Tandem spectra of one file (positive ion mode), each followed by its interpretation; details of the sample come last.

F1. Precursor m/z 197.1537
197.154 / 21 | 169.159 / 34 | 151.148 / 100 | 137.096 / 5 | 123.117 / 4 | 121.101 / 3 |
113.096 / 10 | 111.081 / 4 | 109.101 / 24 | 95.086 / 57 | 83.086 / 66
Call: Composition C12H21O2+; not identified further. It comes off at 8.6 min.
Assigned peaks: 197.154 C12H21O2+ precursor | 169.159 C11H21O+ (CO lost) | 151.148 C11H19+ (CH2O2 lost) | 137.096 C9H13O+ (C3H8O lost) | 113.096 C7H13O+ (C5H8O lost) | 109.101 C8H13+ (C4H8O2 lost) | 95.086 C7H11+ | 83.086 C6H11+

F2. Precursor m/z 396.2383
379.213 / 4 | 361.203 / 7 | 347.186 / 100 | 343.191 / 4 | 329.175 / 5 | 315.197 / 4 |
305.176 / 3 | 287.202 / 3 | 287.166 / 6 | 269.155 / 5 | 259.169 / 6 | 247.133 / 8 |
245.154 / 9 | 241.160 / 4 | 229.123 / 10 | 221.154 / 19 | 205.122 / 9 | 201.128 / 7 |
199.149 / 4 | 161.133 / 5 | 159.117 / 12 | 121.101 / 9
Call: Ion C21H34NO6+, likely [M+NH4]+ of C21H30O6; structure open. It comes off at 8.6 min.
Assigned peaks: 379.213 C21H31O6+ (NH3 lost) | 347.186 C20H27O5+ (CH7NO lost) | 329.175 C20H25O4+ (CH9NO2 lost) | 315.197 C20H27O3+ (CH7NO3 lost) | 259.169 C17H23O2+ | 247.133 C15H19O3+ | 245.154 C16H21O2+ | 221.154 C14H21O2+ | 205.122 C13H17O2+ | 201.128 C14H17O+ | 161.133 C12H17+ | 159.117 C12H15+ | 121.101 C9H13+

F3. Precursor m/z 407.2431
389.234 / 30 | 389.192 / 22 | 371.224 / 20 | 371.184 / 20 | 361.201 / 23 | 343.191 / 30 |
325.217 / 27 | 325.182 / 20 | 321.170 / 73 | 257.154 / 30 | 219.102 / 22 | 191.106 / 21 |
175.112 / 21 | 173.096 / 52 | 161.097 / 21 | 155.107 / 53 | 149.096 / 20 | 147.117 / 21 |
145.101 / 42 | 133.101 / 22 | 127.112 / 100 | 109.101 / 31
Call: Ion C23H35O6+, likely [M+H]+ of C23H34O6; structure open. It comes off at 8.6 min.
Assigned peaks: 361.201 C21H29O5+ (C2H6O lost) | 343.191 C21H27O4+ (C2H8O2 lost) | 325.217 C22H29O2+ (CH6O4 lost) | 321.170 C18H25O5+ (C5H10O lost) | 257.154 C17H21O2+ | 219.102 C13H15O3+ | 191.106 C12H15O2+ | 175.112 C12H15O+ | 173.096 C12H13O+ | 161.097 C11H13O+ | 155.107 C9H15O2+ | 149.096 C10H13O+ | 147.117 C11H15+ | 145.101 C11H13+ | 133.101 C10H13+ | 127.112 C8H15O+ | 109.101 C8H13+

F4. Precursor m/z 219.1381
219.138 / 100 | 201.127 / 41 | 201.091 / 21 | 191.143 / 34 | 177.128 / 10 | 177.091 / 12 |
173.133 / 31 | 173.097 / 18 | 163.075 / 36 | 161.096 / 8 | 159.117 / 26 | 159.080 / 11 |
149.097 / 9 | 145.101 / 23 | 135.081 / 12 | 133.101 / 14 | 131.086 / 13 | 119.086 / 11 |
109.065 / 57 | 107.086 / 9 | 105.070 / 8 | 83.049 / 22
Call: Composition C14H19O2+; not identified further. It comes off at 8.7 min.
Assigned peaks: 219.138 C14H19O2+ precursor | 201.127 C14H17O+ (H2O lost) | 191.143 C13H19O+ (CO lost) | 177.128 C12H17O+ (C2H2O lost) | 177.091 C11H13O2+ (C3H6 lost) | 173.133 C13H17+ (CH2O2 lost) | 173.097 C12H13O+ (C2H6O lost) | 163.075 C10H11O2+ (C4H8 lost) | 161.096 C11H13O+ (C3H6O lost) | 159.117 C12H15+ (C2H4O2 lost) | 159.080 C11H11O+ (C3H8O lost) | 149.097 C10H13O+ (C4H6O lost) | 145.101 C11H13+ (C3H6O2 lost) | 135.081 C9H11O+ (C5H8O lost) | 133.101 C10H13+ (C4H6O2 lost) | 131.086 C10H11+ (C4H8O2 lost) | 119.086 C9H11+ | 109.065 C7H9O+ | 107.086 C8H11+ | 105.070 C8H9+ | 83.049 C5H7O+

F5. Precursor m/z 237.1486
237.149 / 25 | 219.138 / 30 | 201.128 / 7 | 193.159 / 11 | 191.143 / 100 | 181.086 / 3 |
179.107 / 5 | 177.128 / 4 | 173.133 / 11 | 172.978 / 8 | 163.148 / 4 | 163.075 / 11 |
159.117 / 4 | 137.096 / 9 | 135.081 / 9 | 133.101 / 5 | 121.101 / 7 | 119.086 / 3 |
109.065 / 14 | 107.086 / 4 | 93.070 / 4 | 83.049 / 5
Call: Ion C14H21O3+, likely [M+H]+ of C14H20O3; structure open. It comes off at 8.7 min.
Assigned peaks: 237.149 C14H21O3+ precursor | 219.138 C14H19O2+ (H2O lost) | 201.128 C14H17O+ (2 H2O lost) | 193.159 C13H21O+ (CO2 lost) | 191.143 C13H19O+ (CH2O2 lost) | 179.107 C11H15O2+ (C3H6O lost) | 177.128 C12H17O+ (C2H4O2 lost) | 173.133 C13H17+ (CH2O2 + H2O lost) | 163.075 C10H11O2+ (C4H10O lost) | 137.096 C9H13O+ | 135.081 C9H11O+ | 133.101 C10H13+ | 121.101 C9H13+ | 109.065 C7H9O+ | 107.086 C8H11+ | 93.070 C7H9+ | 83.049 C5H7O+

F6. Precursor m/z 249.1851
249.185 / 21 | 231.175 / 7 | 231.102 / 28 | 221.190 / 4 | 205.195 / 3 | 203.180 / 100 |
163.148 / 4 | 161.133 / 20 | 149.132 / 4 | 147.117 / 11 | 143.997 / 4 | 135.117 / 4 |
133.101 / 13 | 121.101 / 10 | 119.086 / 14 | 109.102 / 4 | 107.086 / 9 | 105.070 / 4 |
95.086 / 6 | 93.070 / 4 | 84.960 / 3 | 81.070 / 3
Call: Ion C16H25O2+, likely [M+H]+ of C16H24O2; structure open. It comes off at 8.8 min.
Assigned peaks: 249.185 C16H25O2+ precursor | 231.175 C16H23O+ (H2O lost) | 203.180 C15H23+ (CH2O2 lost) | 161.133 C12H17+ (C4H8O2 lost) | 149.132 C11H17+ | 147.117 C11H15+ | 135.117 C10H15+ | 133.101 C10H13+ | 121.101 C9H13+ | 119.086 C9H11+ | 107.086 C8H11+ | 105.070 C8H9+ | 95.086 C7H11+

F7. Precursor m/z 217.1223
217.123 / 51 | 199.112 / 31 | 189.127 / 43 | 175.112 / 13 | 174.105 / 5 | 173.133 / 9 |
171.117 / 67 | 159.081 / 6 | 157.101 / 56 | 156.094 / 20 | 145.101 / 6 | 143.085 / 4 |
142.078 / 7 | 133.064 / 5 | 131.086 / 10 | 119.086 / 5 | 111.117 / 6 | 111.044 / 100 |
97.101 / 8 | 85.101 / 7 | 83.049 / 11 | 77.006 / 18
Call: Composition C14H17O2+; not identified further. It comes off at 9.0 min.
Assigned peaks: 217.123 C14H17O2+ precursor | 199.112 C14H15O+ (H2O lost) | 189.127 C13H17O+ (CO lost) | 175.112 C12H15O+ (C2H2O lost) | 173.133 C13H17+ (CO2 lost) | 171.117 C13H15+ (CH2O2 lost) | 159.081 C11H11O+ (C3H6O lost) | 157.101 C12H13+ (C2H4O2 lost) | 156.094 C12H12+• | 145.101 C11H13+ (C3H4O2 lost) | 143.085 C11H11+ (C3H6O2 lost) | 133.064 C9H9O+ (C5H8O lost) | 131.086 C10H11+ (C4H6O2 lost) | 119.086 C9H11+ (C5H6O2 lost) | 111.044 C6H7O2+ | 97.101 C7H13+ | 85.101 C6H13+ | 83.049 C5H7O+

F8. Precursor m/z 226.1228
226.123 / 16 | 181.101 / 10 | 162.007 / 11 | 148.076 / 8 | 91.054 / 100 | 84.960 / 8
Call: Composition C15H16NO+; not identified further. It comes off at 9.1 min.
Assigned peaks: 226.123 C15H16NO+ precursor | 181.101 C14H13+ (CH3NO lost) | 148.076 C9H10NO+ (C6H6 lost) | 91.054 C7H7+

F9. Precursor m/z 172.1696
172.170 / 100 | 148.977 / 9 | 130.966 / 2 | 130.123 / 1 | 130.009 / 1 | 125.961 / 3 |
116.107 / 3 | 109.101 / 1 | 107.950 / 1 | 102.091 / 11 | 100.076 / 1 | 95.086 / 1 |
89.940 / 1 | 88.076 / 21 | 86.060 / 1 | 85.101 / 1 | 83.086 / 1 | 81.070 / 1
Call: Ion C10H22NO+, likely [M+H]+ of C10H21NO; structure open. It comes off at 9.1 min.
Chance of each structure for C10H21NO [M+H]+: 0.12 Decanamide, CCCCCCCCCC(N)=O | 0.07 N,N-Dimethyloctanamide, CCCCCCCC(=O)N(C)C | 0.81 other
Assigned peaks: 172.170 C10H22NO+ precursor | 116.107 C6H14NO+ (C4H8 lost) | 109.101 C8H13+ (C2H9NO lost) | 102.091 C5H12NO+ (C5H10 lost) | 100.076 C5H10NO+ (C5H12 lost) | 88.076 C4H10NO+ (C6H12 lost) | 81.070 C6H9+ (C4H13NO lost)

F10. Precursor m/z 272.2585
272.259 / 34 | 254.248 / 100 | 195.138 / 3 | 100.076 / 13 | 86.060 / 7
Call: Ion C16H34NO2+, likely [M+H]+ of C16H33NO2; structure open. It comes off at 9.1 min.
Chance of each structure for C16H33NO2 [M+H]+: 0.11 CCCCCCCCCCCCN1CCOC(O)C1 (in silico) | 0.89 other
Assigned peaks: 272.259 C16H34NO2+ precursor | 254.248 C16H32NO+ (H2O lost) | 100.076 C5H10NO+ | 86.060 C4H8NO+

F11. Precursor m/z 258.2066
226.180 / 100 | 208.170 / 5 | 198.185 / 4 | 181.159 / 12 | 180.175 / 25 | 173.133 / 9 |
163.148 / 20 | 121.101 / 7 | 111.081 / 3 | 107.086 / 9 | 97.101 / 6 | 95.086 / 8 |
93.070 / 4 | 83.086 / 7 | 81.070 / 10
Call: Composition C14H28NO3+; not identified further. It comes off at 9.1 min.
Assigned peaks: 226.180 C13H24NO2+ (CH4O lost) | 208.170 C13H22NO+ (CH6O2 lost) | 181.159 C12H21O+ (C2H7NO2 lost) | 180.175 C12H22N+ (C2H6O3 lost) | 173.133 C13H17+ (CH11NO3 lost) | 163.148 C12H19+ (C2H9NO3 lost) | 121.101 C9H13+ | 107.086 C8H11+ | 97.101 C7H13+ | 95.086 C7H11+ | 93.070 C7H9+ | 83.086 C6H11+ | 81.070 C6H9+

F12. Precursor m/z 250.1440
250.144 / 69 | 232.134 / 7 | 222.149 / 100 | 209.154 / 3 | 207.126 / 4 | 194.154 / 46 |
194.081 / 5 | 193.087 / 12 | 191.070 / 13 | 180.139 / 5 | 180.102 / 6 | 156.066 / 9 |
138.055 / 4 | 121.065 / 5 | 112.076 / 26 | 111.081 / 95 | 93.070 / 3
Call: Composition C14H20NO3+; not identified further. It comes off at 9.2 min.
Assigned peaks: 250.144 C14H20NO3+ precursor | 232.134 C14H18NO2+ (H2O lost) | 222.149 C13H20NO2+ (CO lost) | 194.154 C12H20NO+ (C2O2 lost) | 194.081 C10H12NO3+ (C4H8 lost) | 193.087 C11H13O3+ (C3H7N lost) | 191.070 C11H11O3+ (C3H9N lost) | 180.139 C11H18NO+ (C3H2O2 lost) | 180.102 C10H14NO2+ (C4H6O lost) | 156.066 C7H10NO3+ (C7H10 lost) | 138.055 C7H8NO2+ | 121.065 C8H9O+ | 112.076 C6H10NO+ | 111.081 C7H11O+

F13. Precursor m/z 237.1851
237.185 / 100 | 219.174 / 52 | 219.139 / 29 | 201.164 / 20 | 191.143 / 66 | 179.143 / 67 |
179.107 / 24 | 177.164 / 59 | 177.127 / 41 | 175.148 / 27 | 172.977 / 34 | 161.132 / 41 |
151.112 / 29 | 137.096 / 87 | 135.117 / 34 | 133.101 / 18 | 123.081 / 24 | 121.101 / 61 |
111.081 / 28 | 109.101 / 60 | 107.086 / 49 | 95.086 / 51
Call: Composition C15H25O2+; not identified further. It comes off at 9.2 min.
Assigned peaks: 237.185 C15H25O2+ precursor | 219.174 C15H23O+ (H2O lost) | 201.164 C15H21+ (2 H2O lost) | 191.143 C13H19O+ (C2H6O lost) | 179.143 C12H19O+ (C3H6O lost) | 179.107 C11H15O2+ (C4H10 lost) | 177.164 C13H21+ (C2H4O2 lost) | 177.127 C12H17O+ (C3H8O lost) | 175.148 C13H19+ (C2H6O2 lost) | 161.132 C12H17+ (C3H8O2 lost) | 151.112 C10H15O+ (C5H10O lost) | 137.096 C9H13O+ | 135.117 C10H15+ | 133.101 C10H13+ | 123.081 C8H11O+ | 121.101 C9H13+ | 111.081 C7H11O+ | 109.101 C8H13+ | 107.086 C8H11+ | 95.086 C7H11+

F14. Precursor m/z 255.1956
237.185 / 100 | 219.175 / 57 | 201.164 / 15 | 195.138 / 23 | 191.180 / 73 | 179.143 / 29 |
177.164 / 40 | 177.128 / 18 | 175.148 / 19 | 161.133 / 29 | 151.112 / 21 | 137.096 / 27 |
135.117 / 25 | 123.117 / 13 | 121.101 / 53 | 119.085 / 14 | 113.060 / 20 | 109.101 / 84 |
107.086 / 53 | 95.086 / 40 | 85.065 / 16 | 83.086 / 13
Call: Composition C15H27O3+; not identified further. It comes off at 9.2 min.
Assigned peaks: 237.185 C15H25O2+ (H2O lost) | 219.175 C15H23O+ (2 H2O lost) | 201.164 C15H21+ (3 H2O lost) | 195.138 C12H19O2+ (C3H8O lost) | 191.180 C14H23+ (CH2O2 + H2O lost) | 179.143 C12H19O+ (C3H8O2 lost) | 177.164 C13H21+ (C2H6O3 lost) | 177.128 C12H17O+ (C3H10O2 lost) | 175.148 C13H19+ (C2H8O3 lost) | 161.133 C12H17+ (C3H10O3 lost) | 151.112 C10H15O+ | 137.096 C9H13O+ | 135.117 C10H15+ | 123.117 C9H15+ | 121.101 C9H13+ | 119.085 C9H11+ | 113.060 C6H9O2+ | 109.101 C8H13+ | 107.086 C8H11+ | 95.086 C7H11+ | 85.065 C5H9O+ | 83.086 C6H11+

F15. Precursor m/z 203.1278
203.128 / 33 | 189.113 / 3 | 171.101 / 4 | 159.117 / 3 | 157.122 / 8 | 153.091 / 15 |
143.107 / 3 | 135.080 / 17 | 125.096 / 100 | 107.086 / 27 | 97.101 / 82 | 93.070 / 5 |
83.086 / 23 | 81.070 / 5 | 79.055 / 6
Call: Composition C10H19O4+; not identified further. May be an in-source fragment. It comes off at 9.3 min.
Assigned peaks: 203.128 C10H19O4+ precursor | 171.101 C9H15O3+ (CH4O lost) | 157.122 C9H17O2+ (CH2O2 lost) | 153.091 C9H13O2+ (CH6O2 lost) | 135.080 C9H11O+ (CH8O3 lost) | 125.096 C8H13O+ (C2H6O3 lost) | 107.086 C8H11+ (C2H8O4 lost) | 97.101 C7H13+ | 93.070 C7H9+ | 83.086 C6H11+ | 81.070 C6H9+ | 79.055 C6H7+

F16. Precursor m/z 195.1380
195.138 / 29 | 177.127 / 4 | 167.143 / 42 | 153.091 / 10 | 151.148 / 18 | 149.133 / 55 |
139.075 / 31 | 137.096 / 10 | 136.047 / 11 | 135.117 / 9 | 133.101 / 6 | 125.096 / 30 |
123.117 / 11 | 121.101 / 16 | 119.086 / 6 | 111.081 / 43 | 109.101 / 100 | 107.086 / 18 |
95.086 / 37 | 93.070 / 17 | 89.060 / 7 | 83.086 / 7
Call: Ion C12H19O2+, likely [M+H]+ of C12H18O2; structure open. It comes off at 9.4 min.
Assigned peaks: 195.138 C12H19O2+ precursor | 177.127 C12H17O+ (H2O lost) | 167.143 C11H19O+ (CO lost) | 153.091 C9H13O2+ (C3H6 lost) | 151.148 C11H19+ (CO2 lost) | 149.133 C11H17+ (CH2O2 lost) | 139.075 C8H11O2+ (C4H8 lost) | 137.096 C9H13O+ (C3H6O lost) | 135.117 C10H15+ (C2H4O2 lost) | 133.101 C10H13+ (C2H6O2 lost) | 125.096 C8H13O+ (C4H6O lost) | 123.117 C9H15+ (C3H4O2 lost) | 121.101 C9H13+ (C3H6O2 lost) | 119.086 C9H11+ (C3H8O2 lost) | 111.081 C7H11O+ (C5H8O lost) | 109.101 C8H13+ (C4H6O2 lost) | 107.086 C8H11+ (C4H8O2 lost) | 95.086 C7H11+ | 93.070 C7H9+ | 83.086 C6H11+

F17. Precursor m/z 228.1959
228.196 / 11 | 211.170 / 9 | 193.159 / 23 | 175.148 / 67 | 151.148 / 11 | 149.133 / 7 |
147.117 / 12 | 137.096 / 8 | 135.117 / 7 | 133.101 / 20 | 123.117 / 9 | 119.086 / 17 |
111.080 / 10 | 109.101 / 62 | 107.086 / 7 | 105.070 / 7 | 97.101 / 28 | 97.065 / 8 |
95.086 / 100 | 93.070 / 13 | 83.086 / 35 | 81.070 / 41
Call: Composition C13H26NO2+; not identified further. It comes off at 9.4 min.
Assigned peaks: 228.196 C13H26NO2+ precursor | 211.170 C13H23O2+ (NH3 lost) | 193.159 C13H21O+ (H2O + NH3 lost) | 175.148 C13H19+ (2 H2O + NH3 lost) | 151.148 C11H19+ (C2H7NO2 lost) | 149.133 C11H17+ (C2H9NO2 lost) | 147.117 C11H15+ (C2H11NO2 lost) | 135.117 C10H15+ (C3H11NO2 lost) | 133.101 C10H13+ (C3H13NO2 lost) | 123.117 C9H15+ | 119.086 C9H11+ | 111.080 C7H11O+ | 109.101 C8H13+ | 107.086 C8H11+ | 105.070 C8H9+ | 97.101 C7H13+ | 97.065 C6H9O+ | 95.086 C7H11+ | 93.070 C7H9+ | 83.086 C6H11+ | 81.070 C6H9+

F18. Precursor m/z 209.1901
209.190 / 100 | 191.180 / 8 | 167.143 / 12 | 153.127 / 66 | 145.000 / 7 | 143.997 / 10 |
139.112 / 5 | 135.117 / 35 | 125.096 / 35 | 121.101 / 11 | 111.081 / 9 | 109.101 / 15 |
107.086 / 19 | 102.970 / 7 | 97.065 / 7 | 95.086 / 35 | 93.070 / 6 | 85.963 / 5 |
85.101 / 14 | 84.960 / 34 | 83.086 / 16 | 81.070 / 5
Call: Composition C14H25O+; not identified further. It comes off at 9.4 min.
Assigned peaks: 209.190 C14H25O+ precursor | 191.180 C14H23+ (H2O lost) | 167.143 C11H19O+ (C3H6 lost) | 153.127 C10H17O+ (C4H8 lost) | 139.112 C9H15O+ (C5H10 lost) | 135.117 C10H15+ (C4H10O lost) | 125.096 C8H13O+ (C6H12 lost) | 121.101 C9H13+ (C5H12O lost) | 111.081 C7H11O+ (C7H14 lost) | 109.101 C8H13+ | 107.086 C8H11+ | 97.065 C6H9O+ | 95.086 C7H11+ | 93.070 C7H9+ | 85.101 C6H13+ | 83.086 C6H11+ | 81.070 C6H9+

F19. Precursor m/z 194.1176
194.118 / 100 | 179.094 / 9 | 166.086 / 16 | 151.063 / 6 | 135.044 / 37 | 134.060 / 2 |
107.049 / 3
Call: Composition C11H16NO2+; not identified further. It comes off at 9.5 min.
Chance of each structure: 0.24 Ethyl 4-(dimethylamino)benzoate, CCOC(=O)c1ccc(N(C)C)cc1 as [M+H]+ | 0.07 2-ethoxy-4-[1-hydroxy-2-(methylamino)ethyl]phenol, CCOc1cc(C(O)CNC)ccc1O as [M+H-H2O]+ | 0.69 other
Assigned peaks: 194.118 C11H16NO2+ precursor | 179.094 C10H13NO2+• | 166.086 C9H12NO2+ (C2H4 lost) | 151.063 C8H9NO2+• | 135.044 C8H7O2+ (C3H9N lost) | 134.060 C8H8NO+ (C3H8O lost) | 107.049 C7H7O+ (C4H9NO lost)

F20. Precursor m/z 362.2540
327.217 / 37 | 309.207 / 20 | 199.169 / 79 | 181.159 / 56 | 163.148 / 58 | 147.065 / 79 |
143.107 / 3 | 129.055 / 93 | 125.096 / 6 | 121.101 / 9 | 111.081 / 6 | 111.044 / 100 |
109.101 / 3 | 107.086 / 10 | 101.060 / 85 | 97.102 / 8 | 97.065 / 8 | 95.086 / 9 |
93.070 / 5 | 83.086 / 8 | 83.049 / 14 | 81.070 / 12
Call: Composition C18H36NO6+; not identified further. It comes off at 9.6 min.
Assigned peaks: 327.217 C18H31O5+ (H2O + NH3 lost) | 309.207 C18H29O4+ (2 H2O + NH3 lost) | 199.169 C12H23O2+ | 181.159 C12H21O+ | 163.148 C12H19+ | 147.065 C6H11O4+ | 129.055 C6H9O3+ | 125.096 C8H13O+ | 121.101 C9H13+ | 111.081 C7H11O+ | 111.044 C6H7O2+ | 107.086 C8H11+ | 101.060 C5H9O2+ | 97.102 C7H13+ | 97.065 C6H9O+ | 95.086 C7H11+ | 93.070 C7H9+ | 83.086 C6H11+ | 83.049 C5H7O+ | 81.070 C6H9+

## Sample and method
Source given for the study: environmental samples
Mass spectrometer: Q Exactive
Preparation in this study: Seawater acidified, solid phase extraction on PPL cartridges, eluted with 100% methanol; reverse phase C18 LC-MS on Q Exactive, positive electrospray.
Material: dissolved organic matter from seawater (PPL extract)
Extract: solid phase extraction (PPL), methanol
Method: C18 reverse phase, Q Exactive, positive ESI
Dataset: Lab ETNP 2017 and 2018
Tags: DOM, marine metabolomes
